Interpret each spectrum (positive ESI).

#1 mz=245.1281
55.0545:4 72.0808:69[C4H10N+] 86.0964:2 91.0543:3 98.0600:10[C5H8NO+] 120.0807:69[C8H10N+] 146.0600:48[C9H8NO+ loss of C5H9NO] 174.1275:8[C12H16N+ loss of C2HNO2] 191.0815:9[C10H11N2O2+ loss of C4H6] 199.1440:3 217.1334:92[C13H17N2O+ loss of CO] 245.1281:100[C14H17N2O2+ (precursor)]
Identity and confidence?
The ion is C14H17N2O2+. RT = 12.9 min

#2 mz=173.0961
55.0182:4[C3H3O+] 91.0541:3[C7H7+ loss of C5H6O] 105.0698:3[C8H9+ loss of C4H4O] 114.0915:1 117.0698:45[C9H9+ loss of C3H4O] 122.0192:5 129.0703:1 130.0776:2 131.0853:4[C10H11+ loss of C2H2O] 132.0034:3 143.0854:2[C11H11+ loss of CH2O] 145.0648:5[C10H9O+ loss of C2H4] 145.1011:29[C11H13+ loss of CO] 150.0141:16 153.0697:2 155.0856:14[C12H11+ loss of H2O] 158.0724:7[C11H10O+•] 173.0960:100[C12H13O+ (precursor)]
Annotation?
The ion is C12H13O+. Possibly formed in the source. RT = 12.2 min

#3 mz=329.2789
84.0808:100[C5H10N+] 129.1021:4[C6H13N2O+] 130.0863:11[C6H12NO2+] 143.0818:2 147.1128:11[C6H15N2O2+] 211.1443:5 266.2477:28[C17H32NO+ loss of CH5NO2] 288.2528:5 329.2797:42[C18H37N2O3+ (precursor)]
Identity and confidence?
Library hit: Lauroyl Lysine; C18H36N2O3; [M+H]+; CCCCCCCCCCCC(=O)NCCCCC(N)C(=O)O. Chain isomers are possible. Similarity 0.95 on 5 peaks. RT = 13.4 min

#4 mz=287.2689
88.0756:3 226.2164:100[C14H28NO+ loss of C2H7NO] 270.2425:15[C16H32NO2+ loss of NH3] 287.2691:39[C16H35N2O2+ (precursor)]
Annotation?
Ion C16H35N2O2+, likely [M+H]+ of C16H34N2O2; structure open. RT = 13.3 min.
Candidates for C16H34N2O2 [M+H]+, with the chance of each: 0.23 N-[2-(2-hydroxyethylamino)ethyl]dodecanamide, CCCCCCCCCCCC(=O)NCCNCCO | 0.77 other

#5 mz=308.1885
83.0856:3 92.0164:72[C2H6NOS+] 92.0798:3 97.1015:4 110.0270:100[C2H8NO2S+] 181.1586:16[C12H21O+] 272.1679:5[C14H26NO2S+ loss of 2 H2O] 290.1773:4 308.1884:55[C14H30NO4S+ (precursor)]
What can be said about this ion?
Tentative composition C14H30NO4S+. RT = 12.7 min

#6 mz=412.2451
62.0603:100[C2H8NO+] 81.0699:2 92.0799:5 95.0853:3 142.0263:71[C2H9NO4P+] 184.0731:2 217.1952:3 235.2057:4[C16H27O+] 333.1840:4 333.2184:3 334.2221:6 351.1929:22[C16H32O6P+ loss of C2H7NO] 352.2344:2 394.2428:4
Annotation?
Ion C18H39NO7P+, likely [M+H]+ of C18H38NO7P; structure open. RT = 12.4 min

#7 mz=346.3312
60.0446:69[C2H6NO+] 67.0544:4 69.0700:3 81.0698:6[C6H9+] 83.0854:4 95.0855:8[C7H11+] 97.1011:4 109.1012:5[C8H13+] 121.1011:6[C9H13+] 123.1168:2 135.1169:5[C10H15+] 266.2838:5[C18H36N+ loss of C2H8O3] 275.2733:2 280.2997:4[C19H38N+ loss of CH6O3] 292.2995:13[C20H38N+ loss of 3 H2O] 310.3102:100[C20H40NO+ loss of 2 H2O] 328.3206:84[C20H42NO2+ loss of H2O] 346.3312:69[C20H44NO3+ (precursor)]
What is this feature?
Ion C20H44NO3+, likely [M+H]+ of C20H43NO3; structure open. RT = 13.4 min

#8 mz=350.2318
60.0810:9[C3H10N+] 85.0284:64[C4H5O2+] 144.1021:2 161.1324:32[C12H17+] 207.1373:2 291.1588:20[C17H23O4+ loss of C3H9N] 350.2322:100[C20H32NO4+ (precursor)]
What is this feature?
The ion is C20H32NO4+. Class: Fatty Acyls. RT = 12.9 min

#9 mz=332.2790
60.0447:81[C2H6NO+] 67.0543:2 71.0491:3 81.0700:3 84.0816:2 113.0957:3 133.1014:2 201.8213:2 241.2164:3 260.2372:6[C18H30N+ loss of H8O4] 266.2471:15[C17H32NO+ loss of CH6O3] 278.2475:69[C18H32NO+ loss of 3 H2O] 279.2322:5[C18H31O2+ loss of 2 H2O + NH3] 296.2583:27[C18H34NO2+ loss of 2 H2O] 314.2319:4 314.2686:31[C18H36NO3+ loss of H2O] 328.9449:3 332.2787:100[C18H38NO4+ (precursor)]
Best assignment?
Ion C18H38NO4+, likely [M+H]+ of C18H37NO4; structure open. RT = 13.0 min.
Candidates for C18H37NO4 [M+H]+, with the chance of each: 0.13 OCC(O)CCCCCCCCCCC1CCC(O)C(CO)N1 | 0.87 other

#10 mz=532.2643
92.0788:2 104.1066:3 120.9661:4 164.0080:10[C2H8NNaO4P+] 184.0738:6 317.2089:2 335.2185:6[C18H32NaO4+] 391.2452:100[C21H36NaO5+] 409.2562:15[C21H38NaO6+] 471.2129:3 489.1568:2 489.2222:37[C21H39NaO9P+ loss of C2H5N] 532.2634:47[C23H44NNaO9P+ (precursor)]
Which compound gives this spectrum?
The ion is C23H44NNaO9P+. Class: Glycerophospholipids. RT = 13.2 min

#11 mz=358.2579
60.0810:8[C3H10N+] 67.0543:1[C5H7+] 81.0698:6[C6H9+] 85.0284:12[C4H5O2+] 86.0962:2[C5H12N+] 95.0854:16[C7H11+] 109.1013:4[C8H13+] 121.1010:2[C9H13+] 133.0609:1 144.1016:2[C7H14NO2+] 151.1481:21[C11H19+] 161.1324:5[C12H17+] 179.1429:16[C12H19O+] 197.1535:5[C12H21O2+] 215.1638:5[C12H23O3+] 278.1748:5[C16H24NO3+ loss of C3H12O2] 299.1855:4[C16H27O5+ loss of C3H9N] 358.2582:100[C19H36NO5+ (precursor)]
What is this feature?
Fragments are those of a acylcarnitine. Mass fits CAR 12:1;O, C19H35NO5, as [M+H]+. The places of the oxygens and of any double bond are not determined. RT = 12.2 min

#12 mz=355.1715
57.0701:4[C4H9+] 81.0697:4 83.0855:13[C6H11+] 96.9896:3 137.0954:3 149.1314:2 157.0106:5[C4H6NaO5+] 163.0001:29 179.1401:3 181.0108:11[C6H6NaO5+] 184.0726:4 199.0212:100[C6H8NaO6+] 217.0317:32[C6H10NaO7+] 317.2115:4 355.1720:66[C16H28NaO7+ (precursor)]
Which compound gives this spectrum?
Ion C16H28NaO7+, likely [M+Na]+ of C16H28O7; structure open. Class: Organooxygen compounds. RT = 13.0 min.
Candidates for C16H28O7 [M+Na]+, with the chance of each: 0.42 CC1CCC(C(C)C)C(OC2OC(C(=O)O)C(O)C(O)C2O)C1 | 0.58 other

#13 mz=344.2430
69.0700:2[C5H9+] 79.0539:1 95.0858:2 99.0807:2 114.0548:3[C5H8NO2+] 154.1225:51[C9H16NO+] 210.0907:4 226.1434:4[C12H20NO3+] 308.2217:3[C18H30NO3+ loss of 2 H2O] 326.2321:25[C18H32NO4+ loss of H2O] 344.2427:100[C18H34NO5+ (precursor)]
Annotation?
Ion C18H34NO5+, likely [M+H]+ of C18H33NO5; structure open. RT = 12.5 min

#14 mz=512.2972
67.0545:7[C5H7+] 71.0857:6[C5H11+] 81.0698:12[C6H9+] 95.0854:14[C7H11+] 99.0803:9[C6H11O+] 109.1013:10[C8H13+] 113.0961:9[C7H13O+] 123.1166:5[C9H15+] 135.1166:6[C10H15+] 161.1319:6[C12H17+] 243.2102:11[C18H27+] 253.1799:5[C15H25O3+] 261.2212:14[C18H29O+] 279.2318:36[C18H31O2+] 335.2575:100[C21H35O3+] 353.2682:94[C21H37O4+] 371.2784:49[C21H39O5+] 476.2757:8[C23H43NO7P+ loss of 2 H2O]
What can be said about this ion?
The ion is C23H47NO9P+. RT = 12.8 min

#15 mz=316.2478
60.0809:7[C3H10N+] 71.0856:3[C5H11+] 85.0284:78[C4H5O2+] 137.1323:7[C10H17+] 144.1352:3 155.9809:3 169.1869:3 173.0423:3 229.1547:3 256.2267:10[C15H30NO2+ loss of C2H4O2] 257.1748:28[C14H25O4+ loss of C3H9N] 316.2482:100[C17H34NO4+ (precursor)]
What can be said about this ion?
acylcarnitine; CAR 10:0; C17H33NO4; [M+H]+. RT = 12.9 min

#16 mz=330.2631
60.0446:64[C2H6NO+] 83.0853:4[C6H11+] 97.1013:3 113.0960:5[C7H13O+] 114.1276:5[C7H16N+] 130.0502:3 172.1336:6[C9H18NO2+] 211.9674:4 217.1961:4 226.2166:4[C14H28NO+] 235.2059:4[C16H27O+ loss of C2H9NO3] 250.0736:5 252.2319:11[C16H30NO+ loss of C2H6O3] 270.2425:82[C16H32NO2+ loss of C2H4O2] 276.2347:4 294.2421:12[C18H32NO2+ loss of 2 H2O] 312.2526:36[C18H34NO3+ loss of H2O] 330.2636:100[C18H36NO4+ (precursor)]
What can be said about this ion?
Ion C18H36NO4+, likely [M+H]+ of C18H35NO4; structure open. RT = 12.9 min

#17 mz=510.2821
67.0543:15[C5H7+] 69.0699:13[C5H9+] 81.0699:21[C6H9+] 93.0699:16[C7H9+] 95.0855:27[C7H11+] 99.0804:15[C6H11O+] 104.1069:21[C5H14NO+] 113.0960:23[C7H13O+] 121.1011:34[C9H13+] 139.1117:25[C9H15O+] 147.1166:14[C11H15+] 184.0733:32[C5H15NO4P+] 213.1483:21[C12H21O3+] 259.1537:13[C13H23O5+] 277.2158:49[C18H29O2+] 295.2263:25[C18H31O3+] 351.2524:49[C21H35O4+] 369.2630:100[C21H37O5+]
What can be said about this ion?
The ion is C23H45NO9P+. Class: Glycerophospholipids. This ion alone may not settle the call. RT = 13.2 min

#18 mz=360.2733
52.0324:4 72.0808:16[C4H10N+] 81.0699:5[C6H9+] 83.0853:5[C6H11+] 90.0550:100[C3H8NO2+] 118.0862:21[C5H12NO2+] 184.0735:14[C9H12O4+•] 217.1960:8[C16H25+] 235.2045:9 260.7946:6 279.1953:17[C17H27O3+ loss of C2H11NO2] 299.2193:8 342.2641:10[C19H36NO4+ loss of H2O]
Annotation?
Formula only (level 4): C19H37NO5, [M+H]+. RT = 12.7 min

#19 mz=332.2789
60.0446:100[C2H6NO+] 72.0444:34[C3H6NO+] 81.0699:6[C6H9+] 84.0444:9[C4H6NO+] 90.0550:7[C3H8NO2+] 95.0855:7[C7H11+] 98.0600:4 102.0549:12[C4H8NO2+] 109.1012:4[C8H13+] 132.0655:10[C5H10NO3+] 248.2371:6 254.2477:8[C16H32NO+ loss of C2H6O3] 278.2476:12[C18H32NO+ loss of 3 H2O] 279.2317:6 284.2588:7 296.2582:34[C18H34NO2+ loss of 2 H2O] 314.2686:78[C18H36NO3+ loss of H2O] 332.2792:66[C18H38NO4+ (precursor)]
Identity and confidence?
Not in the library, but it fragments like Cer 20:0;O3 offset by -28.0313 = -C2H4. That gives C18H37NO4 ([M+H]+). The link is tentative. RT = 13.4 min

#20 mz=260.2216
70.0652:8[C4H8N+] 88.0756:100[C4H10NO+] 106.0863:18[C4H12NO2+] 199.1692:48[C12H23O2+ loss of C2H7NO] 219.1011:3 260.2215:45[C14H30NO3+ (precursor)]
Annotation?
Ion C14H30NO3+, likely [M+H]+ of C14H29NO3; structure open. Class: Fatty Acyls. RT = 13.1 min.
Candidates for C14H29NO3 [M+H]+, with the chance of each: 0.30 N,N-bis(2-hydroxyethyl)decanamide, CCCCCCCCCC(=O)N(CCO)CCO | 0.09 2-(2-hydroxyethylamino)ethyl decanoate, CCCCCCCCCC(=O)OCCNCCO | 0.61 other

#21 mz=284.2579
57.0702:4 60.0447:51[C2H6NO+] 67.0544:12[C5H7+] 69.0699:3 72.0445:3 81.0700:5[C6H9+] 83.0488:2 83.0856:4[C6H11+] 95.0857:6[C7H11+] 97.1012:2 109.1013:3 236.2368:7[C16H30N+ loss of CH4O2] 248.2374:4[C17H30N+ loss of 2 H2O] 249.2216:3 264.2315:5 266.2477:100[C17H32NO+ loss of H2O] 266.2837:29 284.2582:32[C17H34NO2+ (precursor)]
Annotation?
The ion is C17H34NO2+. RT = 13.3 min

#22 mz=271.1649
57.0703:3 72.0443:4 81.0697:5[C6H9+] 97.0653:3 105.8454:3 120.0802:4[C8H10N+] 133.8725:3 141.1021:6[C7H13N2O+] 157.0971:47[C7H13N2O2+] 186.0864:3 225.1370:4 225.1593:100[C12H21N2O2+ loss of CH2O2] 253.1555:3 253.1940:4 254.2477:12 271.1671:3[C13H23N2O4+ (precursor)]
What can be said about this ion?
The ion is C13H23N2O4+. Class: Carboxylic acids and derivatives. RT = 13.3 min

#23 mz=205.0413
141.0698:12[C11H9+ loss of CHClO] 149.0235:1 169.0647:15[C12H9O+ loss of HCl] 170.0725:16[C12H10O+•] 205.0414:100[C12H10ClO+ (precursor)]
Identity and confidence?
The ion is C12H10ClO+. RT = 12.7 min

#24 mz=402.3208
69.0700:3[C5H9+] 83.0855:2[C6H11+] 86.0964:71[C5H12N+] 95.0854:2[C7H11+] 97.1011:2[C7H13+] 111.1168:3[C8H15+] 132.0768:3 132.1019:100[C6H14NO2+] 184.0732:3 217.1951:5 235.2050:7 253.2160:2[C16H29O2+] 299.2219:12 330.2197:4 384.3092:3
Identity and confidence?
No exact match. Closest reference: 3-hydroxyhexadecanoyl leucine, CCCCCCCCCCCCCC(O)CC(=O)NC(CC(C)C)C(=O)O ([M+H]+ 386.3265), shifted by +15.9949 (+O). That gives C22H43NO5 ([M+H]+). Most simply an extra oxygen (hydroxylated or oxidized form), position undetermined. The scaffold is a hypothesis. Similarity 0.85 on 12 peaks. RT = 13.3 min

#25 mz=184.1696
60.0813:6[C3H10N+] 69.0700:27[C5H9+] 83.0857:34[C6H11+] 86.0965:51[C5H12N+ loss of C6H10O] 93.0700:11[C7H9+ loss of C4H13NO] 100.0756:18[C5H10NO+ loss of C6H12] 109.1011:10[C8H13+ loss of C3H9NO] 111.0806:12[C7H11O+ loss of C4H11N] 114.0915:10[C6H12NO+ loss of C5H10] 121.1011:9[C9H13+ loss of C2H9NO] 124.9997:14 128.1073:11[C7H14NO+ loss of C4H8] 149.1322:51[C11H17+ loss of H2O + NH3] 167.1428:46[C11H19O+ loss of NH3] 184.1694:100[C11H22NO+ (precursor)]
What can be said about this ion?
The ion is C11H22NO+. RT = 12.3 min

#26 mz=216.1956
57.0703:7 67.0544:10 69.0702:11 81.0699:20[C6H9+] 83.0855:31[C6H11+] 92.0773:11 92.0823:14 97.0648:13[C6H9O+] 97.1012:24[C7H13+] 107.0857:13[C8H11+] 111.0804:15[C7H11O+] 125.0960:13 163.1481:100[C12H19+ loss of 2 H2O + NH3] 170.0358:11 181.1585:58[C12H21O+ loss of H2O + NH3] 197.9551:24 198.1853:28[C12H24NO+ loss of H2O]
What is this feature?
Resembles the [M+H]+ spectrum of 3-hydroxylauric acid (CCCCCCCCCC(O)CC(=O)O, m/z 217.1798); the precursor differs by +HN -O. Ion C12H26NO2+, neutral C12H25NO2. Treat the relationship as a lead only. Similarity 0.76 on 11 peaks. RT = 12.5 min

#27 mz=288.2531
56.0498:18[C3H6N+] 60.0446:53[C2H6NO+] 69.0336:6[C4H5O+] 72.0445:36[C3H6NO+] 81.0697:3[C6H9+] 86.0599:4[C4H8NO+] 95.0856:5[C7H11+] 97.1012:3[C7H13+] 102.0550:5[C4H8NO2+] 109.1011:4[C8H13+] 184.2060:29[C12H26N+] 214.2167:6[C13H28NO+ loss of C3H6O2] 223.2052:4[C15H27O+ loss of CH7NO2] 227.2197:8 235.2052:3[C16H27O+ loss of 2 H2O + NH3] 252.2319:29[C16H30NO+ loss of 2 H2O] 270.2428:26[C16H32NO2+ loss of H2O] 288.2527:100[C16H34NO3+ (precursor)]
Annotation?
Ion C16H34NO3+, likely [M+H]+ of C16H33NO3; structure open. RT = 13.3 min.
Candidates for C16H33NO3 [M+H]+, with the chance of each: 0.45 2-(hydroxymethyl)-5-undecylpyrrolidine-3,4-diol, CCCCCCCCCCCC1NC(CO)C(O)C1O | 0.18 2-undecylpiperidine-3,4,5-triol, CCCCCCCCCCCC1NCC(O)C(O)C1O | 0.05 6-decyl-2-(hydroxymethyl)piperidine-3,4-diol, CCCCCCCCCCC1CC(O)C(O)C(CO)N1 | 0.32 other

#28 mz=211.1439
69.0700:8[C5H9+] 72.0808:3 127.0865:11[C6H11N2O+ loss of C5H8O] 141.1022:3 143.0815:100[C6H11N2O2+ loss of C5H8] 173.0918:4 211.1441:42[C11H19N2O2+ (precursor)]
What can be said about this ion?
The ion is C11H19N2O2+. Class: Azolidines. RT = 12.7 min

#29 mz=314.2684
67.0544:5[C5H7+] 70.0653:6[C4H8N+] 81.0699:5[C6H9+] 82.0650:6[C5H8N+] 85.0284:6[C4H5O2+] 95.0856:6[C7H11+] 96.0807:5[C6H10N+] 107.0856:4[C8H11+] 121.1013:5[C9H13+] 161.1323:10[C12H17+] 206.1904:6 222.1844:8 224.2010:5[C14H26NO+ loss of C4H10O2] 260.2371:18[C18H30N+ loss of 3 H2O] 266.2474:19[C17H32NO+ loss of CH4O2] 278.2476:100[C18H32NO+ loss of 2 H2O] 296.2580:25[C18H34NO2+ loss of H2O] 314.2696:5[C18H36NO3+ (precursor)]
Which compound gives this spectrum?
The ion is C18H36NO3+. RT = 13.0 min

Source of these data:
Source: Homo sapiens
Preparation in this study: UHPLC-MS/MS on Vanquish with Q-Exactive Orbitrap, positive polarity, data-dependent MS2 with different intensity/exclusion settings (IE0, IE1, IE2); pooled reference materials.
Material: vaginal fluid
Method: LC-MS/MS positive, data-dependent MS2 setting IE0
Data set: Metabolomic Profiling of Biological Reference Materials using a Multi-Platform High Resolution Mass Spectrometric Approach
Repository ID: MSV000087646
